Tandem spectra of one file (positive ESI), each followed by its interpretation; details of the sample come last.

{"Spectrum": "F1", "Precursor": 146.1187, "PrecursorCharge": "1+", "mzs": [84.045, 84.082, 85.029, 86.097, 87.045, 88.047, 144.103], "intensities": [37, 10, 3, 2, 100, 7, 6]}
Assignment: Composition C7H16NO2+; not identified further. Class: Organonitrogen compounds. Estimated probability 1.00. Eluted at 0.3 min.
Fragment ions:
- 87.045 C4H7O2+ loss of C3H9N
- 84.082 C5H10N+ loss of C2H6O2
- 84.045 C4H6NO+ loss of C3H10O

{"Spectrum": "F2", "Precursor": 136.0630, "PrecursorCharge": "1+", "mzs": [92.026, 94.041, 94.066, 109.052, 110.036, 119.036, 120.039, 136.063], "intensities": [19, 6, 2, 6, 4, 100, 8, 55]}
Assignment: C5H5N5, seen as [M+H]+. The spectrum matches Adenine, Nc1ncnc2[nH]cnc12 (MSI level 2). (Organoheterocyclic compounds > Imidazopyrimidines). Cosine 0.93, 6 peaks. Eluted at 0.3 min.
Fragment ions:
- 136.063 C5H6N5+ (precursor)
- 119.036 C5H3N4+ loss of NH3
- 109.052 C4H5N4+ loss of HCN
- 94.041 C4H4N3+ loss of CH2N2
- 92.026 C4H2N3+ loss of CH4N2

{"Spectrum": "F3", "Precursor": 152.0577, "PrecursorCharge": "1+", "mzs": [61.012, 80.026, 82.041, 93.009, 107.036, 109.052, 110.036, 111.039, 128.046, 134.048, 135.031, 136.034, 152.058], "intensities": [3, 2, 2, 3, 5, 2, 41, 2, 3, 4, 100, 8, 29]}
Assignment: [M+H]+ of guanine (C5H5N5O); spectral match. Nc1nc(=O)c2[nH]cnc2[nH]1. Class: Organoheterocyclic compounds > Imidazopyrimidines. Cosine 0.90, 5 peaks. Eluted at 0.3 min.
Fragment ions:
- 152.058 C5H6N5O+ (precursor)
- 135.031 C5H3N4O+ loss of NH3
- 134.048 C5H4N5+ loss of H2O
- 110.036 C4H4N3O+ loss of CH2N2
- 109.052 C4H5N4+ loss of HNCO

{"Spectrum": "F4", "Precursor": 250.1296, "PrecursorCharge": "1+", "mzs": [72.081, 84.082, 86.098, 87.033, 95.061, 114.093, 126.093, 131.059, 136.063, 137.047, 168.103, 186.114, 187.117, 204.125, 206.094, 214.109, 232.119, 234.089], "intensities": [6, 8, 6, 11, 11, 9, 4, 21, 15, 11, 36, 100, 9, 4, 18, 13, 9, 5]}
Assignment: Ion C10H20NO6+, likely [M+H]+ of C10H19NO6; structure open. Class: Carboxylic acids and derivatives. Estimated probability 0.96. Eluted at 0.3 min.
Fragment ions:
- 232.119 C10H18NO5+ loss of H2O
- 214.109 C10H16NO4+ loss of 2 H2O
- 204.125 C9H18NO4+ loss of CH2O2
- 186.114 C9H16NO3+ loss of CH2O2 + H2O
- 168.103 C9H14NO2+ loss of CH6O4
- 126.093 C7H12NO+
- 114.093 C6H12NO+
- 86.098 C5H12N+
- 84.082 C5H10N+
- 72.081 C4H10N+
Structure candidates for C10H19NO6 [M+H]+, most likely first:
- 0.30 CC(C)C(NCC(=O)C(O)C(O)CO)C(=O)O
- 0.08 O=C(O)CCCCNCC1(O)OCC(O)C1O
- 0.62 other

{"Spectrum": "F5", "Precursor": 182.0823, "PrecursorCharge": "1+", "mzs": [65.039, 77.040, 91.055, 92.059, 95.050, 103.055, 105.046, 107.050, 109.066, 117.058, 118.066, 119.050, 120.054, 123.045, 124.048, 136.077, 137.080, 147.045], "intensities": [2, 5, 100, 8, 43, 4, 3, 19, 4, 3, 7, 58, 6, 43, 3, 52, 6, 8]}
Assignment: Tyrosine, C9H11NO3, [M+H]+, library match (level 2). SMILES NC(Cc1ccc(O)cc1)C(=O)O. Compound class: Carboxylic acids and derivatives. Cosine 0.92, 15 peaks. Eluted at 0.3 min.
Fragment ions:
- 147.045 C9H7O2+ loss of H2O + NH3
- 136.077 C8H10NO+ tyrosine immonium
- 123.045 C7H7O2+ loss of C2H5NO
- 119.050 C8H7O+ loss of CH5NO2
- 118.066 C8H8N+ loss of CH2O2 + H2O
- 109.066 C7H9O+ (*Cc1ccc(O)cc1)
- 107.050 C7H7O+ hydroxybenzyl
- 103.055 C8H7+ loss of CH5NO3
- 95.050 C6H7O+ (*c1ccc(O)cc1)
- 91.055 C7H7+ benzyl/tropylium
- 77.040 C6H5+ phenyl
- 65.039 C5H5+

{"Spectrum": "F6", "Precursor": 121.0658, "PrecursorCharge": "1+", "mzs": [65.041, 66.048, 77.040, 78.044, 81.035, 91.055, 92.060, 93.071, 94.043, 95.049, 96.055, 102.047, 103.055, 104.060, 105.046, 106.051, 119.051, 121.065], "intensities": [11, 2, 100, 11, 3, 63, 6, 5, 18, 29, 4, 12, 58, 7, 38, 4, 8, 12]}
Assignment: Composition C8H9O+; not identified further. Estimated probability 1.00. Eluted at 0.3 min.
Fragment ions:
- 121.065 C8H9O+ (precursor)
- 103.055 C8H7+ loss of H2O
- 102.047 C8H6+•
- 95.049 C6H7O+ loss of C2H2
- 94.043 C6H6O+•
- 93.071 C7H9+ loss of CO
- 91.055 C7H7+ loss of CH2O
- 77.040 C6H5+ loss of C2H4O

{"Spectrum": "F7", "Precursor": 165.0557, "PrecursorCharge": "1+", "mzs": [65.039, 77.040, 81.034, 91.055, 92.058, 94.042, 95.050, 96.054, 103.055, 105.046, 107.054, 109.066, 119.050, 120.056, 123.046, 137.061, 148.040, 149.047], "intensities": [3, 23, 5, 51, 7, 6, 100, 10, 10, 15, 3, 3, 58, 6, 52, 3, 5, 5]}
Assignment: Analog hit: Tropic acid | O=C(O)C(CO)c1ccccc1 | [M+H-H2O]+ | delta +15.9949 | +O. That gives C9H9O3+. Treat the relationship as a lead only. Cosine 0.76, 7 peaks. Eluted at 0.3 min.
Fragment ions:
- 137.061 C8H9O2+ loss of CO
- 123.046 C7H7O2+ loss of C2H2O
- 119.050 C8H7O+ loss of CH2O2
- 109.066 C7H9O+ loss of C2O2
- 103.055 C8H7+ loss of CH2O3
- 95.050 C6H7O+ loss of C3H2O2
- 91.055 C7H7+ loss of C2H2O3
- 77.040 C6H5+ loss of C3H4O3

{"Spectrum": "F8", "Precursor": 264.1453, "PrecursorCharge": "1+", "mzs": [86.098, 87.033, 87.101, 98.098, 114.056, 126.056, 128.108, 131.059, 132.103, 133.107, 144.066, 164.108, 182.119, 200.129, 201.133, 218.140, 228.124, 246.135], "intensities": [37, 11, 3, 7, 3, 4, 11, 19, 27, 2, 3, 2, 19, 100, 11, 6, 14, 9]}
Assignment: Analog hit: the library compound | CC(C)(C)C(N)C(=O)OCC(=O)C(O)C(O)C(O)CO | [M+H]+ | delta -30.0106 | -CH2O. Ion C11H22NO6+, neutral C11H21NO6. The scaffold is a hypothesis. Eluted at 0.4 min.
Fragment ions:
- 246.135 C11H20NO5+ loss of H2O
- 228.124 C11H18NO4+ loss of 2 H2O
- 218.140 C10H20NO4+ loss of CH2O2
- 200.129 C10H18NO3+ loss of CH2O2 + H2O
- 182.119 C10H16NO2+ loss of CH6O4
- 164.108 C10H14NO+
- 132.103 C6H14NO2+
- 128.108 C7H14NO+
- 126.056 C6H8NO2+
- 98.098 C6H12N+
- 86.098 C5H12N+

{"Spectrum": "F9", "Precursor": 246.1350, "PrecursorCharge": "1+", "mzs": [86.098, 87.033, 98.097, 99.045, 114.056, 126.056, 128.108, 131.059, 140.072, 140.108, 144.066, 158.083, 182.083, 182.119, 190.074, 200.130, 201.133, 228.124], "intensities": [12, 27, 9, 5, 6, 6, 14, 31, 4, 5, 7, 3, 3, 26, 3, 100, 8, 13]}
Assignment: Composition C11H20NO5+; not identified further. Class: Carboxylic acids and derivatives. Estimated probability 0.99. Eluted at 0.4 min.
Fragment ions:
- 228.124 C11H18NO4+ loss of H2O
- 200.130 C10H18NO3+ loss of CH2O2
- 182.119 C10H16NO2+ loss of CH2O2 + H2O
- 144.066 C6H10NO3+
- 140.108 C8H14NO+
- 140.072 C7H10NO2+
- 128.108 C7H14NO+
- 126.056 C6H8NO2+
- 114.056 C5H8NO2+
- 99.045 C5H7O2+
- 98.097 C6H12N+
- 86.098 C5H12N+
Structure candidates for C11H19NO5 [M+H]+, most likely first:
- 0.12 CC(C)CC(C(=O)O)N1CC(O)CC1C(=O)O
- 0.88 other

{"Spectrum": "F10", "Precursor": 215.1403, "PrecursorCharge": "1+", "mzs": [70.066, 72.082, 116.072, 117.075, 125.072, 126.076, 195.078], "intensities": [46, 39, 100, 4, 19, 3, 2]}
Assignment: Ion C10H19N2O3+, likely [M+H]+ of C10H18N2O3; structure open. Class: Carboxylic acids and derivatives. Estimated probability 1.00. Eluted at 0.4 min.
Fragment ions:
- 125.072 C6H9N2O+ loss of C4H10O2
- 116.072 C5H10NO2+ loss of C5H9NO
- 72.082 C4H10N+
- 70.066 C4H8N+

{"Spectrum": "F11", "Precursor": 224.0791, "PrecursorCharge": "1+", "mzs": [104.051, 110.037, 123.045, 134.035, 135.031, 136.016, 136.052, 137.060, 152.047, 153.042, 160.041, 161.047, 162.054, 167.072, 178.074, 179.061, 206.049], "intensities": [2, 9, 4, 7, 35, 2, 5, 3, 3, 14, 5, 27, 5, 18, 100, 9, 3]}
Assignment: Ion C8H10N5O3+, likely [M+H]+ of C8H9N5O3; structure open. Class: Carboxylic acids and derivatives. Estimated probability 0.99. Eluted at 0.4 min.
Fragment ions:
- 178.074 C7H8N5O+ loss of CH2O2
- 161.047 C7H5N4O+ loss of CH5NO2
- 153.042 C5H5N4O2+ loss of C3H5NO
- 136.052 C6H6N3O+ loss of C2H4N2O2
- 135.031 C5H3N4O+ loss of C3H7NO2
- 134.035 C6H4N3O+ loss of C2H6N2O2
- 110.037 C4H4N3O+
Structure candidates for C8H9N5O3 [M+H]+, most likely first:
- 0.47 2-[(6-oxo-1,7-dihydropurin-2-yl)amino]propanoic acid, CC(Nc1nc2nc[nH]c2c(=O)[nH]1)C(=O)O
- 0.08 N2-Carboxyethyl-guanine, O=C(O)CCNc1nc2nc[nH]c2c(=O)[nH]1
- 0.45 other

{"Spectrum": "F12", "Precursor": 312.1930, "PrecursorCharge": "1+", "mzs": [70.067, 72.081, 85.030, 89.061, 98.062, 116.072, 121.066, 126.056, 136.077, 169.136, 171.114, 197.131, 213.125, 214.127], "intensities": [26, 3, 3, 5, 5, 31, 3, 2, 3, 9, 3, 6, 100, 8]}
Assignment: C15H25N3O4, [M+H]+: Val-pro-pro or an isomer (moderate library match). CC(C)C(N)C(=O)N1CCCC1C(=O)N1CCCC1C(=O)O. Class: Organic Polymers > Polypeptides. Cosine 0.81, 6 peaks. Eluted at 0.4 min.
Fragment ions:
- 213.125 C10H17N2O3+ loss of C5H9NO
- 197.131 C10H17N2O2+
- 169.136 C9H17N2O+
- 116.072 C5H10NO2+
- 72.081 C4H10N+
- 70.067 C4H8N+

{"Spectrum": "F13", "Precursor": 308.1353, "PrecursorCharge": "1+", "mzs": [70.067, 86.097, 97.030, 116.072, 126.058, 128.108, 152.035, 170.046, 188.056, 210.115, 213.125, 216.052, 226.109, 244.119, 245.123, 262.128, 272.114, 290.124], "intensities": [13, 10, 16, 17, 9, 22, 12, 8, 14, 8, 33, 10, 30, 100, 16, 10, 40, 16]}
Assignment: Ion C12H22NO8+, likely [M+H]+ of C12H21NO8; structure open. Class: Carboxylic acids and derivatives. Estimated probability 0.93. Eluted at 0.5 min.
Fragment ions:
- 290.124 C12H20NO7+ loss of H2O
- 272.114 C12H18NO6+ loss of 2 H2O
- 244.119 C11H18NO5+ loss of CH2O2 + H2O
- 226.109 C11H16NO4+ loss of CH6O4
- 210.115 C11H16NO3+ loss of CH6O5
- 188.056 C7H10NO5+
- 152.035 C7H6NO3+
- 128.108 C7H14NO+
- 116.072 C5H10NO2+
- 97.030 C5H5O2+
- 86.097 C5H12N+
- 70.067 C4H8N+
Structure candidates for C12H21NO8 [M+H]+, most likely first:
- 0.16 CC(C)CC(NC(=O)C1OC(O)C(O)C(O)C1O)C(=O)O (in silico)
- 0.05 CC(C)CC(NC(=O)C(O)C(O)C(O)C(O)C=O)C(=O)O (in silico)
- 0.79 other

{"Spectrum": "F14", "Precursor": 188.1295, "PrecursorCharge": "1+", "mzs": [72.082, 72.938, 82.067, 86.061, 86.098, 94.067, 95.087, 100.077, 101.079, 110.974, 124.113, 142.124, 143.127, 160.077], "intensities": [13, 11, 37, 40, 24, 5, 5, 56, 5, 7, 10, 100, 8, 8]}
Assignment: Ion C9H18NO3+, likely [M+H]+ of C9H17NO3; structure open. Class: Carboxylic acids and derivatives. Estimated probability 0.97. Eluted at 0.5 min.
Fragment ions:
- 142.124 C8H16NO+ loss of CH2O2
- 124.113 C8H14N+ loss of CH2O2 + H2O
- 100.077 C5H10NO+ loss of C4H8O2
- 95.087 C7H11+ loss of C2H7NO3
- 94.067 C6H8N+ loss of C3H10O3
- 86.098 C5H12N+
- 86.061 C4H8NO+
- 82.067 C5H8N+
- 72.082 C4H10N+
Structure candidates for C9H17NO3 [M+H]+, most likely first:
- 0.20 4-methyl-2-(2-oxopropylamino)pentanoic acid, CC(=O)CNC(CC(C)C)C(=O)O
- 0.18 1-butyl-4-hydroxypyrrolidine-2-carboxylic acid, CCCCN1CC(O)CC1C(=O)O
- 0.11 CC(C)CC(NC(C)C=O)C(=O)O
- 0.51 other

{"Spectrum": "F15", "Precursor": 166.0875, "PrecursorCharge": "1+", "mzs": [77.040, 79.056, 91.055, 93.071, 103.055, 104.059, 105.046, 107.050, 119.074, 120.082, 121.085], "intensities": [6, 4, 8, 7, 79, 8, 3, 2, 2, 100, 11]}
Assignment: Phenylalanine, C9H11NO2, [M+H]+, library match (level 2). SMILES NC(Cc1ccccc1)C(=O)O. Class: Organic acids and derivatives > Carboxylic acids and derivatives. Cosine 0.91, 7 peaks. Eluted at 0.5 min.
Fragment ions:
- 120.082 C8H10N+ phenylalanine immonium
- 107.050 C7H7O+ loss of C2H5NO
- 103.055 C8H7+ loss of CH5NO2
- 93.071 C7H9+ (*Cc1ccccc1)
- 91.055 C7H7+ benzyl/tropylium
- 79.056 C6H7+ (*c1ccccc1)

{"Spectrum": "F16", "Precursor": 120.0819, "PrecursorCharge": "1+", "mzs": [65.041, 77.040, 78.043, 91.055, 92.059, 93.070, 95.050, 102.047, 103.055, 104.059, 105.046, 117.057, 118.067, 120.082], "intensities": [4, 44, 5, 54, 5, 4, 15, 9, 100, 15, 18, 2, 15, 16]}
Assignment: Composition C8H10N+; not identified further. Estimated probability 1.00. Eluted at 0.5 min.
Fragment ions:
- 120.082 C8H10N+ (precursor)
- 103.055 C8H7+ loss of NH3
- 93.070 C7H9+ loss of HCN
- 91.055 C7H7+ loss of CH3N
- 77.040 C6H5+ loss of C2H5N

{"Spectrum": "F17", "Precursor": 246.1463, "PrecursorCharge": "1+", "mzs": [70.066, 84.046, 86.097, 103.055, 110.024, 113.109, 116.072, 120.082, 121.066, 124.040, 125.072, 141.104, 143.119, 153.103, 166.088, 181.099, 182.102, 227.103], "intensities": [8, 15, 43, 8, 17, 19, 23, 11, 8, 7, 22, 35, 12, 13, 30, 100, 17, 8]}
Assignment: Ion C10H20N3O4+, likely [M+H]+ of C10H19N3O4; structure open. Class: Carboxylic acids and derivatives. Estimated probability 0.94. Eluted at 0.6 min.
Fragment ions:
- 181.099 C9H13N2O2+ loss of CH7NO2
- 166.088 C9H12NO2+ loss of CH8N2O2
- 153.103 C8H13N2O+ loss of C2H7NO3
- 143.119 C7H15N2O+
- 141.104 C7H13N2O+
- 125.072 C6H9N2O+
- 124.040 C6H6NO2+
- 121.066 C8H9O+
- 120.082 C8H10N+
- 116.072 C5H10NO2+
- 113.109 C6H13N2+
- 110.024 C5H4NO2+
- 103.055 C8H7+
- 86.097 C5H12N+
- 84.046 C4H6NO+
- 70.066 C4H8N+
Structure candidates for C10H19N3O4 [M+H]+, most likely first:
- 0.23 Asn-Leu, CC(C)CC(NC(=O)C(N)CC(N)=O)C(=O)O
- 0.77 other

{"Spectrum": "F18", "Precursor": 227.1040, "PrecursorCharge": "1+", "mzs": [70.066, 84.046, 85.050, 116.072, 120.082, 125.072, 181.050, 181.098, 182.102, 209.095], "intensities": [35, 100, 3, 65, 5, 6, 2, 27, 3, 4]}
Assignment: [M+H]+, C10H14N2O4, O=C1CCC(C(=O)N2CCCC2C(=O)O)N1, PyroGlu-Pro [level 2]. Class: Organic acids and derivatives / Carboxylic acids and derivatives. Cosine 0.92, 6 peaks. Eluted at 0.6 min.
Fragment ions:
- 209.095 C10H13N2O3+ loss of H2O
- 181.098 C9H13N2O2+ loss of CH2O2
- 125.072 C6H9N2O+
- 116.072 C5H10NO2+
- 84.046 C4H6NO+ (*C1CCC(=O)N1)
- 70.066 C4H8N+ pyrrolinium (proline/pyrrolidine immonium)

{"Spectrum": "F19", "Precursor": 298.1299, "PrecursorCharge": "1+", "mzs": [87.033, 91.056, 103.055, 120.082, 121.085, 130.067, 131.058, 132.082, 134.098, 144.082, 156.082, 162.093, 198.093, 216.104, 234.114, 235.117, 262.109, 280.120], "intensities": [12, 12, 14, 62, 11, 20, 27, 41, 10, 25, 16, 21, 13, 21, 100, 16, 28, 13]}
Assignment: Ion C14H20NO6+, likely [M+H]+ of C14H19NO6; structure open. Class: Carboxylic acids and derivatives. Estimated probability 0.99. Eluted at 0.6 min.
Fragment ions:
- 280.120 C14H18NO5+ loss of H2O
- 262.109 C14H16NO4+ loss of 2 H2O
- 234.114 C13H16NO3+ loss of CH2O2 + H2O
- 216.104 C13H14NO2+ loss of CH6O4
- 198.093 C13H12NO+
- 162.093 C10H12NO+
- 156.082 C11H10N+
- 144.082 C10H10N+
- 134.098 C9H12N+
- 132.082 C9H10N+
- 130.067 C9H8N+
- 120.082 C8H10N+
- 103.055 C8H7+
- 91.056 C7H7+
Structure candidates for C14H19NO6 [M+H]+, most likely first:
- 0.28 O=C(O)C(Cc1ccccc1)NCC1(O)OCC(O)C1O
- 0.05 O=CC(NC(Cc1ccccc1)C(=O)O)C(O)C(O)CO (in silico)
- 0.03 O=C(O)C(Cc1ccccc1)N=CC(O)C(O)C(O)CO (in silico)
- 0.64 other

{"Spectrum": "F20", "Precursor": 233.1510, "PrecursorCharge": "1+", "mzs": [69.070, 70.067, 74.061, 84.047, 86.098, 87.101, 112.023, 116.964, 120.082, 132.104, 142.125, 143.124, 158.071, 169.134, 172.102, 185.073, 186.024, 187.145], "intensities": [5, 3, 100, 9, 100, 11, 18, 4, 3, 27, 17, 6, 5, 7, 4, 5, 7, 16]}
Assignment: C10H20N2O4, [M+H]+: Threonylleucine or an isomer (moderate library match). CC(C)CC(NC(=O)C(N)C(C)O)C(=O)O The isomer Thr-Ile (CCC(C)C(NC(=O)C(N)C(C)O)C(=O)O) fits about as well. Belongs to Organic acids and derivatives > Carboxylic acids and derivatives. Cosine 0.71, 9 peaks. Eluted at 0.6 min.
Fragment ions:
- 187.145 C9H19N2O2+ loss of CH2O2
- 169.134 C9H17N2O+ loss of CH2O2 + H2O
- 142.125 C8H16NO+ loss of C2H5NO3
- 132.104 C6H14NO2+
- 86.098 C5H12N+
- 74.061 C3H8NO+
- 69.070 C5H9+

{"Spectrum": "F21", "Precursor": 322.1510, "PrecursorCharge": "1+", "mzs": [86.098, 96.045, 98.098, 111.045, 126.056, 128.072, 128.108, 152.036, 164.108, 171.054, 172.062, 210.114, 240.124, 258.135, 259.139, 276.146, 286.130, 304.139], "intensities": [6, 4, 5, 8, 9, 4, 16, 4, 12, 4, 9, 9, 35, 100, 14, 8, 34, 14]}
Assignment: Ion C13H24NO8+, likely [M+H]+ of C13H23NO8; structure open. Class: Carboxylic acids and derivatives. Estimated probability 0.99. Eluted at 0.6 min.
Fragment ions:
- 286.130 C13H20NO6+ loss of 2 H2O
- 276.146 C12H22NO6+ loss of CH2O2
- 258.135 C12H20NO5+ loss of CH2O2 + H2O
- 240.124 C12H18NO4+ loss of CH6O4
- 210.114 C11H16NO3+
- 172.062 C7H10NO4+
- 164.108 C10H14NO+
- 152.036 C7H6NO3+
- 128.108 C7H14NO+
- 126.056 C6H8NO2+
- 111.045 C6H7O2+
- 98.098 C6H12N+
- 96.045 C5H6NO+
- 86.098 C5H12N+

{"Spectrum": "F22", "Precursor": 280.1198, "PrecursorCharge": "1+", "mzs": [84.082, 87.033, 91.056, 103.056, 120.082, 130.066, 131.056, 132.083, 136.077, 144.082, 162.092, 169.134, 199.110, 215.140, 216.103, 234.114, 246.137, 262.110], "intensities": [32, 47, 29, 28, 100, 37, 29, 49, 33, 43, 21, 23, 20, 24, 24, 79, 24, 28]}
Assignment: Ion C14H18NO5+, likely [M+H]+ of C14H17NO5; structure open. Estimated probability 0.79. Eluted at 0.6 min.
Fragment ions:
- 262.110 C14H16NO4+ loss of H2O
- 234.114 C13H16NO3+ loss of CH2O2
- 216.103 C13H14NO2+ loss of CH2O2 + H2O
- 162.092 C10H12NO+
- 144.082 C10H10N+
- 136.077 C8H10NO+
- 132.083 C9H10N+
- 130.066 C9H8N+
- 120.082 C8H10N+
- 103.056 C8H7+
- 91.056 C7H7+
- 84.082 C5H10N+

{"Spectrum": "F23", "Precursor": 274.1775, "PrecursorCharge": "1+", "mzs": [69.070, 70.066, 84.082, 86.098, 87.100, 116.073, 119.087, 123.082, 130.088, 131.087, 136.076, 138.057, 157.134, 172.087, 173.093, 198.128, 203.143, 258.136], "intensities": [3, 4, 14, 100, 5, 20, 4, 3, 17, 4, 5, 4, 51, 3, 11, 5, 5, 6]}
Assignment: Ion C12H24N3O4+, likely [M+H]+ of C12H23N3O4; structure open. Estimated probability 0.94. Eluted at 0.6 min.
Fragment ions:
- 173.093 C7H13N2O3+
- 157.134 C8H17N2O+
- 138.057 C7H8NO2+
- 136.076 C8H10NO+
- 130.088 C6H12NO2+
- 116.073 C5H10NO2+
- 86.098 C5H12N+
- 84.082 C5H10N+
- 70.066 C4H8N+

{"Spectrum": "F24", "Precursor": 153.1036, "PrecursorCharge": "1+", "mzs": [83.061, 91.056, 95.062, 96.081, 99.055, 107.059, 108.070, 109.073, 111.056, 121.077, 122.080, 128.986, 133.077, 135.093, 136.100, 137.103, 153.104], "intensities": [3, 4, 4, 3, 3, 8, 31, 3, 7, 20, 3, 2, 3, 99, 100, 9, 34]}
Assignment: Ion C8H13N2O+, likely [M+H]+ of C8H12N2O; structure open. Class: Diazines. Estimated probability 0.96. Eluted at 0.6 min.
Fragment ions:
- 153.104 C8H13N2O+ (precursor)
- 136.100 C8H12N2+•
- 135.093 C8H11N2+ loss of H2O
- 121.077 C7H9N2+ loss of CH4O
- 111.056 C5H7N2O+ loss of C3H6
- 108.070 C6H8N2+•
Structure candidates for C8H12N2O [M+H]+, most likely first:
- 0.07 5-methyl-1-oxido-2-propan-2-ylpyrazin-1-ium, Cc1c[n+]([O-])c(C(C)C)cn1
- 0.04 2-methyl-1-oxido-5-propan-2-ylpyrazin-1-ium, Cc1cnc(C(C)C)c[n+]1[O-]
- 0.89 other

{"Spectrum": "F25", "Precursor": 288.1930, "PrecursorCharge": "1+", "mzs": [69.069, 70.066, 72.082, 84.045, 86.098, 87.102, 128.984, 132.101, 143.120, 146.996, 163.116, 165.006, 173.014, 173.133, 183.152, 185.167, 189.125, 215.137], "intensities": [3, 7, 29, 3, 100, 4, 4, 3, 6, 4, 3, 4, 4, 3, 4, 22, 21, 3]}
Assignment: Ion C13H26N3O4+, likely [M+H]+ of C13H25N3O4; structure open. Class: Polypeptides. Estimated probability 0.92. Eluted at 0.7 min.
Fragment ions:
- 189.125 C8H17N2O3+ loss of C5H9NO
- 185.167 C10H21N2O+
- 143.120 C7H15N2O+
- 86.098 C5H12N+
- 72.082 C4H10N+
- 70.066 C4H8N+
Structure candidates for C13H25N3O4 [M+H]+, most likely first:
- 0.43 Ile-Val-Gly, CCC(C)C(N)C(=O)NC(C(=O)NCC(=O)O)C(C)C
- 0.04 Val-Ile-Gly, CCC(C)C(NC(=O)C(N)C(C)C)C(=O)NCC(=O)O
- 0.53 other

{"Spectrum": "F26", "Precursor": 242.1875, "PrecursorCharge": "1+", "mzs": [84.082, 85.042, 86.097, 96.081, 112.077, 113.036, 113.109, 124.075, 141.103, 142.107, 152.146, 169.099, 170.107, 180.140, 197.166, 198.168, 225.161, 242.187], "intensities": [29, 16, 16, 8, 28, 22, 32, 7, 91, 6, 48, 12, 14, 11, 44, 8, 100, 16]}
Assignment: Ion C12H24N3O2+, likely [M+H]+ of C12H23N3O2; structure open. Estimated probability 0.82. Eluted at 0.7 min.
Fragment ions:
- 242.187 C12H24N3O2+ (precursor)
- 225.161 C12H21N2O2+ loss of NH3
- 197.166 C11H21N2O+ loss of CH3NO
- 180.140 C11H18NO+ loss of CH6N2O
- 169.099 C8H13N2O2+ loss of C4H11N
- 152.146 C10H18N+ loss of C2H6N2O2
- 141.103 C7H13N2O+
- 113.109 C6H13N2+
- 113.036 C4H5N2O2+
- 112.077 C6H10NO+
- 96.081 C6H10N+
- 86.097 C5H12N+
- 84.082 C5H10N+
Structure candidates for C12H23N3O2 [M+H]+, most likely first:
- 0.25 3-(4-aminobutyl)-6-(2-methylpropyl)piperazine-2,5-dione, CC(C)CC1NC(=O)C(CCCCN)NC1=O
- 0.06 3-(4-aminobutyl)-6-[(2S)-butan-2-yl]piperazine-2,5-dione, CCC(C)C1NC(=O)C(CCCCN)NC1=O (in silico)
- 0.69 other

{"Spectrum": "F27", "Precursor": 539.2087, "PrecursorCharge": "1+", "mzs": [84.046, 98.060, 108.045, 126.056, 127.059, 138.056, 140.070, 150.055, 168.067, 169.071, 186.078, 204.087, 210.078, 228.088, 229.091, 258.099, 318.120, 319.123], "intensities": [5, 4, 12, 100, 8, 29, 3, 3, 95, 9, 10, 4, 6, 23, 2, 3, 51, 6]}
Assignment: Ion C21H35N2O14+, likely [M+H]+ of C21H34N2O14; structure open. Class: Organooxygen compounds. Estimated probability 0.98. Eluted at 0.7 min.
Fragment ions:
- 318.120 C13H20NO8+
- 228.088 C10H14NO5+
- 210.078 C10H12NO4+
- 186.078 C8H12NO4+
- 168.067 C8H10NO3+
- 138.056 C7H8NO2+
- 126.056 C6H8NO2+
- 108.045 C6H6NO+
- 84.046 C4H6NO+
Structure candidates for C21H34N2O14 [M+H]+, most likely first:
- 0.12 (DAG)(NAM)-None, CC(=O)NC1C(OC2C(CO)OC(O)C(NC(C)=O)C2OC(C)C(=O)O)OC(COC(C)=O)C(O)C1O
- 0.08 CC(=O)NC1C(O)OC(CO)C(OC2OC(COC(C)=O)C(O)C(OC(C)C(=O)O)C2NC(C)=O)C1O (in silico)
- 0.05 (NAG)(DAM)-None, CC(=O)NC1C(OC2C(COC(C)=O)OC(O)C(NC(C)=O)C2OC(C)C(=O)O)OC(CO)C(O)C1O
- 0.75 other

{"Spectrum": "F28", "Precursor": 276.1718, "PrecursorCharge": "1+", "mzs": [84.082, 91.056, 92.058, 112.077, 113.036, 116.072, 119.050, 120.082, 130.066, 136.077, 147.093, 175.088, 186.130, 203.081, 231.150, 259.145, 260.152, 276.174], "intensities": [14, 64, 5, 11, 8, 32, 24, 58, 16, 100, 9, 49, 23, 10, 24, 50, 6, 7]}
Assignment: Composition C15H22N3O2+; not identified further. Class: Carboxylic acids and derivatives. Estimated probability 1.00. Eluted at 0.8 min.
Fragment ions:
- 276.174 C15H22N3O2+ (precursor)
- 259.145 C15H19N2O2+ loss of NH3
- 231.150 C14H19N2O+ loss of CH3NO
- 186.130 C13H16N+ loss of C2H6N2O2
- 175.088 C10H11N2O+
- 147.093 C9H11N2+
- 136.077 C8H10NO+
- 130.066 C9H8N+
- 120.082 C8H10N+
- 119.050 C8H7O+
- 116.072 C5H10NO2+
- 113.036 C4H5N2O2+
- 112.077 C6H10NO+
- 91.056 C7H7+
- 84.082 C5H10N+
Structure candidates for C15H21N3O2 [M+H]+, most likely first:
- 0.41 3-(4-aminobutyl)-6-benzylpiperazine-2,5-dione, NCCCCC1NC(=O)C(Cc2ccccc2)NC1=O
- 0.59 other

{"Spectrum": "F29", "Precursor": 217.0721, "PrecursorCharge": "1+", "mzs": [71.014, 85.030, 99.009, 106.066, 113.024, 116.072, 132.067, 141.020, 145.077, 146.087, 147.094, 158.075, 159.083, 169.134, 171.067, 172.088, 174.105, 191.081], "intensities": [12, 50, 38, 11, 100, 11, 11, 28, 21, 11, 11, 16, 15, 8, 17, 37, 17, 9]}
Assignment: Composition C9H13O6+; not identified further. Estimated probability 0.92. Eluted at 0.8 min.
Fragment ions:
- 171.067 C8H11O4+ loss of CH2O2
- 141.020 C6H5O4+ loss of C3H8O2
- 113.024 C5H5O3+
- 99.009 C4H3O3+
- 85.030 C4H5O2+
- 71.014 C3H3O2+
Structure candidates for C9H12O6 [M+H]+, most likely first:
- 0.08 CC1(C)OC2OC3C(O)C(=O)OC3C2O1
- 0.04 2-(2-oxo-2-prop-2-enoxyethyl)butanedioic acid, C=CCOC(=O)CC(CC(=O)O)C(=O)O
- 0.88 other

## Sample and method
Species: Zea mays
Acquired on: maXis
Study design: Corn silage samples were collected before and after ensiling (fermentation) for a foodomics metabolomics profile. The design supports comparing pre-fermentation and post-fermentation silage.
Preparation in this study: Foodomics extraction protocol for silage samples; LC-MS on a maXis QTOF instrument.
Sample: material: corn silage
Title: Corn silage samples 2017-2018
Accession: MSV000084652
